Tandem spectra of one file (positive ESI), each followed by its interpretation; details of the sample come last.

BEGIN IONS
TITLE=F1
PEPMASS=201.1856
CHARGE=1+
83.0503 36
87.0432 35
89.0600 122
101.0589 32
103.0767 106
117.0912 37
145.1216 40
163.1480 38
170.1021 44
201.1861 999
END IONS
Composition C12H25O2+; not identified further. Elutes at 384 s.
Assigned peaks: 201.1861 C12H25O2+ (precursor); 145.1216 C8H17O2+ (C4H8 lost); 117.0912 C6H13O2+ (C6H12 lost); 103.0767 C5H11O2+ (C7H14 lost); 101.0589 C5H9O2+; 87.0432 C4H7O2+; 83.0503 C5H7O+

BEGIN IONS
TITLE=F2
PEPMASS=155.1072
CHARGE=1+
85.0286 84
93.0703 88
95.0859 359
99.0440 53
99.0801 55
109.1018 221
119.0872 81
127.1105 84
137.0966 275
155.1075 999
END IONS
Composition C9H15O2+; not identified further. Elutes at 217 s.
Assigned peaks: 155.1075 C9H15O2+ (precursor); 137.0966 C9H13O+ (H2O lost); 127.1105 C8H15O+ (CO lost); 119.0872 C9H11+ (2 H2O lost); 109.1018 C8H13+ (CH2O2 lost); 99.0801 C6H11O+ (C3H4O lost); 99.0440 C5H7O2+ (C4H8 lost); 95.0859 C7H11+ (C2H4O2 lost); 93.0703 C7H9+ (C2H6O2 lost); 85.0286 C4H5O2+ (C5H10 lost)

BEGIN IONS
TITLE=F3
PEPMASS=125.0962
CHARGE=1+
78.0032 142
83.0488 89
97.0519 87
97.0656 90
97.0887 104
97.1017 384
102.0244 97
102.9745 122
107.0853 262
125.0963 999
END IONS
Composition C8H13O+; not identified further. Elutes at 196 s.
Ranked candidates for C8H12O [M+H]+: 2,3,5-trimethylcyclopent-3-en-1-one, CC1=CC(C)C(=O)C1C (16%); 5-Methyl-3-methylene-5-hexen-2-one, C=C(C)CC(=C)C(C)=O (6%); not listed (78%)
Assigned peaks: 125.0963 C8H13O+ (precursor); 107.0853 C8H11+ (H2O lost); 97.1017 C7H13+ (CO lost); 97.0656 C6H9O+ (C2H4 lost); 83.0488 C5H7O+ (C3H6 lost)

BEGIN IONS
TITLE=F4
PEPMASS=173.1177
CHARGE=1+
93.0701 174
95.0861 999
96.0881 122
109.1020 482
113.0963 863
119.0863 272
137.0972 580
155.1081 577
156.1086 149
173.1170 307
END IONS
Composition C9H17O3+; not identified further. Elutes at 219 s.
Assigned peaks: 173.1170 C9H17O3+ (precursor); 155.1081 C9H15O2+ (H2O lost); 137.0972 C9H13O+ (2 H2O lost); 119.0863 C9H11+ (3 H2O lost); 113.0963 C7H13O+ (C2H4O2 lost); 109.1020 C8H13+ (CH2O2 + H2O lost); 95.0861 C7H11+ (C2H6O3 lost); 93.0701 C7H9+ (C2H8O3 lost)

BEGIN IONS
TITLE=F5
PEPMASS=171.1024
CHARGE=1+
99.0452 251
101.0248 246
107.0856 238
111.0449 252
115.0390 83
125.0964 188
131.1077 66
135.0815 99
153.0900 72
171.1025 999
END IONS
Composition C9H15O3+; not identified further. Elutes at 247 s.
Assigned peaks: 171.1025 C9H15O3+ (precursor); 153.0900 C9H13O2+ (H2O lost); 135.0815 C9H11O+ (2 H2O lost); 125.0964 C8H13O+ (CH2O2 lost); 115.0390 C5H7O3+ (C4H8 lost); 111.0449 C6H7O2+ (C3H8O lost); 107.0856 C8H11+ (CH2O2 + H2O lost); 101.0248 C4H5O3+ (C5H10 lost); 99.0452 C5H7O2+ (C4H8O lost)

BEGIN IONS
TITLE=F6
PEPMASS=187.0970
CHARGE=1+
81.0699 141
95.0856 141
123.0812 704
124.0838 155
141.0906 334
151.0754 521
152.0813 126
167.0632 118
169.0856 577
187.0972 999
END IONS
Composition C9H15O4+; not identified further. Elutes at 144 s.
Assigned peaks: 187.0972 C9H15O4+ (precursor); 169.0856 C9H13O3+ (H2O lost); 151.0754 C9H11O2+ (2 H2O lost); 141.0906 C8H13O2+ (CH2O2 lost); 123.0812 C8H11O+ (CH2O2 + H2O lost); 95.0856 C7H11+ (C2H4O4 lost); 81.0699 C6H9+

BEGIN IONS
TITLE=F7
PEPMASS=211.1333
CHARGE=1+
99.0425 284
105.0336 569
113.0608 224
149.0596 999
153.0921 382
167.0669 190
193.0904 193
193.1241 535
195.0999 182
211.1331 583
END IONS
Composition C12H19O3+; not identified further. Elutes at 160 s.
Assigned peaks: 211.1331 C12H19O3+ (precursor); 195.0999 C11H15O3+ (CH4 lost); 193.1241 C12H17O2+ (H2O lost); 153.0921 C9H13O2+ (C3H6O lost); 149.0596 C9H9O2+ (C3H10O lost); 113.0608 C6H9O2+ (C6H10O lost); 105.0336 C7H5O+

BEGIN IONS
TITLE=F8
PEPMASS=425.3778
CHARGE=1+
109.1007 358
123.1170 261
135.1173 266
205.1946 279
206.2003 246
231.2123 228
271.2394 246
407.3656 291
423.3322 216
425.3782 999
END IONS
Composition C30H49O+; not identified further. Elutes at 498 s.
Assigned peaks: 425.3782 C30H49O+ (precursor); 407.3656 C30H47+ (H2O lost); 231.2123 C17H27+; 205.1946 C15H25+; 135.1173 C10H15+; 123.1170 C9H15+; 109.1007 C8H13+

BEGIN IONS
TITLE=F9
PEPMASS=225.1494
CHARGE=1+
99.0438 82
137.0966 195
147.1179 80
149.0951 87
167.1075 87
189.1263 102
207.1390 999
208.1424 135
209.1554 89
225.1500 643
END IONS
C13H21O3+; most likely C13H20O3 as [M+H]+. No structure assigned. Elutes at 191 s.
Assigned peaks: 225.1500 C13H21O3+ (precursor); 207.1390 C13H19O2+ (H2O lost); 189.1263 C13H17O+ (2 H2O lost); 167.1075 C10H15O2+ (C3H6O lost); 149.0951 C10H13O+ (C3H8O2 lost); 147.1179 C11H15+ (C2H6O3 lost); 137.0966 C9H13O+ (C4H8O2 lost); 99.0438 C5H7O2+

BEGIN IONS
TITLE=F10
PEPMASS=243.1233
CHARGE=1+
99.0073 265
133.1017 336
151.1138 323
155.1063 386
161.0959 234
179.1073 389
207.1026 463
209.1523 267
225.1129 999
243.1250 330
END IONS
Composition C12H19O5+; not identified further. Elutes at 216 s.
Assigned peaks: 243.1250 C12H19O5+ (precursor); 225.1129 C12H17O4+ (H2O lost); 207.1026 C12H15O3+ (2 H2O lost); 179.1073 C11H15O2+ (CH2O2 + H2O lost); 161.0959 C11H13O+ (CH6O4 lost); 155.1063 C9H15O2+ (C3H4O3 lost); 133.1017 C10H13+; 99.0073 C4H3O3+

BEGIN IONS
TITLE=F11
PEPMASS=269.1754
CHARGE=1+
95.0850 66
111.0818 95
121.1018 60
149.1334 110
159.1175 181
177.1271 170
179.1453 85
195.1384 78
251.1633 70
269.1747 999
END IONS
Composition C15H25O4+; not identified further. Elutes at 243 s.
Assigned peaks: 269.1747 C15H25O4+ (precursor); 251.1633 C15H23O3+ (H2O lost); 195.1384 C12H19O2+ (C3H6O2 lost); 177.1271 C12H17O+ (C3H8O3 lost); 159.1175 C12H15+; 149.1334 C11H17+; 121.1018 C9H13+; 111.0818 C7H11O+; 95.0850 C7H11+

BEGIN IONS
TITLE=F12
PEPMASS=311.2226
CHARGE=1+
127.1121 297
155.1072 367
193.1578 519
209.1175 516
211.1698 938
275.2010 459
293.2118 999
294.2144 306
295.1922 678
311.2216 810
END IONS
Composition C18H31O4+; not identified further. Elutes at 234 s.
Assigned peaks: 311.2216 C18H31O4+ (precursor); 295.1922 C17H27O4+ (CH4 lost); 293.2118 C18H29O3+ (H2O lost); 275.2010 C18H27O2+ (2 H2O lost); 211.1698 C13H23O2+; 209.1175 C12H17O3+; 193.1578 C13H21O+; 155.1072 C9H15O2+; 127.1121 C8H15O+

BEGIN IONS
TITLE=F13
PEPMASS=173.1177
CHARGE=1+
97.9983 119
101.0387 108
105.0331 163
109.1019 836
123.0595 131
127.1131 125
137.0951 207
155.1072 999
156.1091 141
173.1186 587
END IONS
C9H17O3+; most likely C9H16O3 as [M+H]+. No structure assigned. Elutes at 207 s.
Ranked candidates for C9H16O3 [M+H]+: Hexacyclonate, O=C(O)CC1(CO)CCCCC1 (6%); 5-(1-hydroxy-2-methylpropyl)-4-methyloxolan-2-one, CC(C)C(O)C1OC(=O)CC1C (4%); 4-hydroxy-5-methyl-3-propyloxan-2-one, CCCC1C(=O)OCC(C)C1O (3%); not listed (87%)
Assigned peaks: 173.1186 C9H17O3+ (precursor); 155.1072 C9H15O2+ (H2O lost); 137.0951 C9H13O+ (2 H2O lost); 127.1131 C8H15O+ (CH2O2 lost); 109.1019 C8H13+ (CH2O2 + H2O lost)

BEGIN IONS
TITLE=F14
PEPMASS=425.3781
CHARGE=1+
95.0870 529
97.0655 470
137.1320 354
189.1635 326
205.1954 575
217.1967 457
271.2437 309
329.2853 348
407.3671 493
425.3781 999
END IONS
Composition C30H49O+; not identified further. Elutes at 509 s.
Assigned peaks: 425.3781 C30H49O+ (precursor); 407.3671 C30H47+ (H2O lost); 329.2853 C23H37O+ (C7H12 lost); 271.2437 C20H31+; 217.1967 C16H25+; 205.1954 C15H25+; 189.1635 C14H21+; 137.1320 C10H17+; 97.0655 C6H9O+; 95.0870 C7H11+

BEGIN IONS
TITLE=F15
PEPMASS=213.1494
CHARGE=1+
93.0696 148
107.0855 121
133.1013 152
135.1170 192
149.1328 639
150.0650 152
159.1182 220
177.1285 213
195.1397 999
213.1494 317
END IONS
Composition C12H21O3+; not identified further. Elutes at 257 s.
Assigned peaks: 213.1494 C12H21O3+ (precursor); 195.1397 C12H19O2+ (H2O lost); 177.1285 C12H17O+ (2 H2O lost); 159.1182 C12H15+ (3 H2O lost); 149.1328 C11H17+ (CH2O2 + H2O lost); 135.1170 C10H15+ (C2H6O3 lost); 133.1013 C10H13+ (C2H8O3 lost); 107.0855 C8H11+; 93.0696 C7H9+

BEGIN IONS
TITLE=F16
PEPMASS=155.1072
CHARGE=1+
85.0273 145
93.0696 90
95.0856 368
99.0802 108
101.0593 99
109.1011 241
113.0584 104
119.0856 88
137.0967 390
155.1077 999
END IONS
Composition C9H15O2+; not identified further. Elutes at 219 s.
Assigned peaks: 155.1077 C9H15O2+ (precursor); 137.0967 C9H13O+ (H2O lost); 119.0856 C9H11+ (2 H2O lost); 113.0584 C6H9O2+ (C3H6 lost); 109.1011 C8H13+ (CH2O2 lost); 101.0593 C5H9O2+ (C4H6 lost); 99.0802 C6H11O+ (C3H4O lost); 95.0856 C7H11+ (C2H4O2 lost); 93.0696 C7H9+ (C2H6O2 lost); 85.0273 C4H5O2+ (C5H10 lost)

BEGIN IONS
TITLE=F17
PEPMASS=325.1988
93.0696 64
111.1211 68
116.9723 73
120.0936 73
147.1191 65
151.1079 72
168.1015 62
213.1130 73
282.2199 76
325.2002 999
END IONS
No confident match or formula. Elutes at 483 s.

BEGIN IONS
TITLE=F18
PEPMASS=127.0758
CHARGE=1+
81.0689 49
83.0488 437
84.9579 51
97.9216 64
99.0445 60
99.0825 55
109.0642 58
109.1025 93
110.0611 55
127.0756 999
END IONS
Composition C7H11O2+; not identified further. Elutes at 215 s.
Ranked candidates for C7H10O2 [M+H]+: 5-methyl-3-oxohex-4-enal, CC(C)=CC(=O)CC=O (8%); ethenyl 3-methylbut-2-enoate, C=COC(=O)C=C(C)C (8%); not listed (84%)
Assigned peaks: 127.0756 C7H11O2+ (precursor); 109.0642 C7H9O+ (H2O lost); 99.0445 C5H7O2+ (C2H4 lost); 83.0488 C5H7O+ (C2H4O lost); 81.0689 C6H9+ (CH2O2 lost)

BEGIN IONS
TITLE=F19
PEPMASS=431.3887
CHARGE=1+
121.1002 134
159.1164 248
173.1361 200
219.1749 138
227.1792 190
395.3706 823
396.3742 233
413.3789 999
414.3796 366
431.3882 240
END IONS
Composition C29H51O2+; not identified further. Elutes at 480 s.
Assigned peaks: 431.3882 C29H51O2+ (precursor); 413.3789 C29H49O+ (H2O lost); 395.3706 C29H47+ (2 H2O lost); 227.1792 C17H23+; 219.1749 C15H23O+; 159.1164 C12H15+; 121.1002 C9H13+

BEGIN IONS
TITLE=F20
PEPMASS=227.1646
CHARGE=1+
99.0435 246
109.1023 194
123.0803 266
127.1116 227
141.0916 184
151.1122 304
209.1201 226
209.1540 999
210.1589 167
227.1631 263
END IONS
Composition C13H23O3+; not identified further. Elutes at 166 s.
Assigned peaks: 227.1631 C13H23O3+ (precursor); 209.1540 C13H21O2+ (H2O lost); 151.1122 C10H15O+ (C3H8O2 lost); 141.0916 C8H13O2+ (C5H10O lost); 127.1116 C8H15O+; 123.0803 C8H11O+; 109.1023 C8H13+; 99.0435 C5H7O2+

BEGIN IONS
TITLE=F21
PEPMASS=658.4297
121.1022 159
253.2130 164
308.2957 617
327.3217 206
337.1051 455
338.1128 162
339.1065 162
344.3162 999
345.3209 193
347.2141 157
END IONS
No annotation. Elutes at 339 s.

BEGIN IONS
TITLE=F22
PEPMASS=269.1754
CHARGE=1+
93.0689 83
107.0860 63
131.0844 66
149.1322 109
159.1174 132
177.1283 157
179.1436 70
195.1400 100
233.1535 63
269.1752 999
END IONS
Composition C15H25O4+; not identified further. Elutes at 244 s.
Assigned peaks: 269.1752 C15H25O4+ (precursor); 233.1535 C15H21O2+ (2 H2O lost); 195.1400 C12H19O2+ (C3H6O2 lost); 179.1436 C12H19O+ (C3H6O3 lost); 177.1283 C12H17O+ (C3H8O3 lost); 159.1174 C12H15+; 149.1322 C11H17+; 131.0844 C10H11+; 107.0860 C8H11+; 93.0689 C7H9+

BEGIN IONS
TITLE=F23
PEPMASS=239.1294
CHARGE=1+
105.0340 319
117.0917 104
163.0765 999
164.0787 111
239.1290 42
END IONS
C13H19O4+; most likely C13H18O4 as [M+H]+. No structure assigned. Elutes at 250 s.
Ranked candidates for C13H18O4 [M+H]+: 1-(2-hydroxypropoxy)propan-2-yl benzoate, CC(O)COCC(C)OC(=O)c1ccccc1 (30%); 3-(3-hydroxypropoxy)propyl benzoate, O=C(OCCCOCCCO)c1ccccc1 (12%); 2-(2-hydroxypropoxy)propyl benzoate, CC(O)COC(C)COC(=O)c1ccccc1 (6%); 1-(1-hydroxypropan-2-yloxy)propan-2-yl benzoate, CC(CO)OCC(C)OC(=O)c1ccccc1 (6%); 2-(1-hydroxypropan-2-yloxy)propyl benzoate, CC(CO)OC(C)COC(=O)c1ccccc1 (3%); not listed (43%)
Assigned peaks: 239.1290 C13H19O4+ (precursor); 163.0765 C10H11O2+ (C3H8O2 lost); 117.0917 C6H13O2+; 105.0340 C7H5O+

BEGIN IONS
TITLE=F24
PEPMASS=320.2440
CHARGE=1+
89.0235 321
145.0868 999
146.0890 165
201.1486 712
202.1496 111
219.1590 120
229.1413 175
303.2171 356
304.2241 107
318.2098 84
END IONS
C16H34NO5+; most likely C16H30O5 as [M+NH4]+. No structure assigned. Elutes at 417 s.
Assigned peaks: 303.2171 C16H31O5+ (NH3 lost); 219.1590 C11H23O4+; 201.1486 C11H21O3+; 145.0868 C7H13O3+; 89.0235 C3H5O3+

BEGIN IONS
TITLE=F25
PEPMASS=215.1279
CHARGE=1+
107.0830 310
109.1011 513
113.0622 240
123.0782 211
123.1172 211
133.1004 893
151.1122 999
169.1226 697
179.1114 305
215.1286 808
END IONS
Composition C11H19O4+; not identified further. Elutes at 232 s.
Assigned peaks: 215.1286 C11H19O4+ (precursor); 169.1226 C10H17O2+ (CH2O2 lost); 151.1122 C10H15O+ (CH2O2 + H2O lost); 133.1004 C10H13+ (CH6O4 lost); 123.1172 C9H15+ (C2H4O4 lost); 109.1011 C8H13+

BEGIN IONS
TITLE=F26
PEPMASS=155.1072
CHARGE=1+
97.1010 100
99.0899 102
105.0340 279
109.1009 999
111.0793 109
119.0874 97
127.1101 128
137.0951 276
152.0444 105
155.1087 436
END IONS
Composition C9H15O2+; not identified further. Elutes at 204 s.
Assigned peaks: 137.0951 C9H13O+ (H2O lost); 111.0793 C7H11O+ (C2H4O lost); 109.1009 C8H13+ (CH2O2 lost); 97.1010 C7H13+ (C2H2O2 lost)

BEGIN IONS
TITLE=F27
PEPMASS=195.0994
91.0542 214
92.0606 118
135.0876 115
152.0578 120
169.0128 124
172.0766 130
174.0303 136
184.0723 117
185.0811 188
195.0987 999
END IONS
No confident match or formula. Elutes at 235 s.

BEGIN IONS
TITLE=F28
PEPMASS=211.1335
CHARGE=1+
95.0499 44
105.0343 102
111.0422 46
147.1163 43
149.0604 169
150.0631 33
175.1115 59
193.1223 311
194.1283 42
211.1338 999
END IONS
Composition C12H19O3+; not identified further. Elutes at 272 s.
Assigned peaks: 211.1338 C12H19O3+ (precursor); 193.1223 C12H17O2+ (H2O lost); 175.1115 C12H15O+ (2 H2O lost); 149.0604 C9H9O2+ (C3H10O lost); 147.1163 C11H15+ (CH2O2 + H2O lost); 105.0343 C7H5O+; 95.0499 C6H7O+

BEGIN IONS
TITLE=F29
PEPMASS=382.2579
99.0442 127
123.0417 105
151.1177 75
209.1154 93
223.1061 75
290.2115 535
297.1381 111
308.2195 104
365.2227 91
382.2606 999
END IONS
No annotation. Elutes at 220 s.

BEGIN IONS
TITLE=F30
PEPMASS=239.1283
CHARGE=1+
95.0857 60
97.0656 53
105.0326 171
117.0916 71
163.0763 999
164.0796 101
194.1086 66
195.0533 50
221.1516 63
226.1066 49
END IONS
C13H19O4+; most likely C13H18O4 as [M+H]+. No structure assigned. Elutes at 280 s.
Ranked candidates for C13H18O4 [M+H]+: 1-(2-hydroxypropoxy)propan-2-yl benzoate, CC(O)COCC(C)OC(=O)c1ccccc1 (29%); 1-(1-hydroxypropan-2-yloxy)propan-2-yl benzoate, CC(CO)OCC(C)OC(=O)c1ccccc1 (8%); not listed (63%)
Assigned peaks: 163.0763 C10H11O2+ (C3H8O2 lost); 117.0916 C6H13O2+; 105.0326 C7H5O+; 97.0656 C6H9O+; 95.0857 C7H11+

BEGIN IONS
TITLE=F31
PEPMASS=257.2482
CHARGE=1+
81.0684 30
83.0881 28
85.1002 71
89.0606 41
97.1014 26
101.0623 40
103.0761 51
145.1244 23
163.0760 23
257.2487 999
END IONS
Composition C16H33O2+; not identified further. Elutes at 467 s.
Ranked candidates for C16H32O2 [M+H]+: Methyl pentadecanoate, CCCCCCCCCCCCCCC(=O)OC (9%); Tetradecyl acetate, CCCCCCCCCCCCCCOC(C)=O (3%); not listed (88%)
Assigned peaks: 257.2487 C16H33O2+ (precursor); 103.0761 C5H11O2+; 97.1014 C7H13+; 85.1002 C6H13+; 81.0684 C6H9+

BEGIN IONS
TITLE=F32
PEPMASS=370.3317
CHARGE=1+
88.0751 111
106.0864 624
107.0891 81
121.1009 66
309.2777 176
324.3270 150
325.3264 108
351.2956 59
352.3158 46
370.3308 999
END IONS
Composition C22H44NO3+; not identified further. Elutes at 416 s.
Assigned peaks: 370.3308 C22H44NO3+ (precursor); 324.3270 C21H42NO+ (CH2O2 lost); 309.2777 C20H37O2+ (C2H7NO lost); 121.1009 C9H13+; 106.0864 C4H12NO2+; 88.0751 C4H10NO+

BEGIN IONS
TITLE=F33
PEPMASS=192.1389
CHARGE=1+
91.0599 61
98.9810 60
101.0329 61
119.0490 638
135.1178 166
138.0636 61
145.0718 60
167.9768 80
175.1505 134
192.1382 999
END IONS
Composition C12H18NO+; not identified further. Elutes at 294 s.
Assigned peaks: 192.1382 C12H18NO+ (precursor); 135.1178 C10H15+ (C2H3NO lost); 119.0490 C8H7O+ (C4H11N lost)

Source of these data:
Organism or sample type: Homo sapiens
Mass spectrometer: maXis (Bruker Daltonics maXis series)
Preparation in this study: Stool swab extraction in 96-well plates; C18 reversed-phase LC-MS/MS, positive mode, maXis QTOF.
Material: human stool
Project: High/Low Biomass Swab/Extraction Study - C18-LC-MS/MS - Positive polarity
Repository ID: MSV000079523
